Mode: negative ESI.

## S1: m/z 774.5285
	m/z=701.486; relInt=0.135
	m/z=700.486; relInt=0.492
	m/z=293.214; relInt=0.234
	m/z=283.265; relInt=0.134; id=C18H35O2-
	m/z=265.217; relInt=0.852; id=C17H29O2-
	m/z=254.219; relInt=0.122
	m/z=253.217; relInt=1.000; id=C16H29O2-
	m/z=251.201; relInt=0.123; id=C16H27O2-
	m/z=239.202; relInt=0.521; id=C15H27O2-
	m/z=227.203; relInt=0.311; id=C14H27O2-
	m/z=197.779; relInt=0.091
Call: Likely formula C39H74NO8P ([M+CH3COO]-, ion C41H77NO10P-). (p = 0.95). It comes off at 481 s. Collision energy 30.

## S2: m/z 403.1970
	m/z=298.943; relInt=0.257
	m/z=113.061; relInt=0.407; id=C6H9O2-
	m/z=97.066; relInt=0.306; id=C6H9O-
	m/z=59.014; relInt=1.000; id=C2H3O2-
Call: Composition C19H31O9-; not identified further. (p = 0.99). It comes off at 481 s. Collision energy 30.

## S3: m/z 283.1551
	m/z=283.156; relInt=0.903; id=C15H23O5- (precursor)
	m/z=209.193; relInt=0.448
	m/z=99.045; relInt=0.576; id=C5H7O2-
	m/z=97.066; relInt=0.436; id=C6H9O-
	m/z=93.988; relInt=0.500
	m/z=83.050; relInt=1.000; id=C5H7O-
	m/z=74.065; relInt=0.447
	m/z=57.034; relInt=0.592; id=C3H5O-
Call: Composition C15H23O5-; not identified further. (p = 0.94). It comes off at 481 s. Collision energy 30.

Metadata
Source: Caenorhabditis elegans
Acquired on: Thermo Orbitrap ID-X Tribrid
Medium: NGM plates with OP50, 51 mM NaCl
Time: day 1 adult
Genotype: wild type
Material: whole worms (day 1 adults)
Method: negative mode lipidomics, C18
Sample: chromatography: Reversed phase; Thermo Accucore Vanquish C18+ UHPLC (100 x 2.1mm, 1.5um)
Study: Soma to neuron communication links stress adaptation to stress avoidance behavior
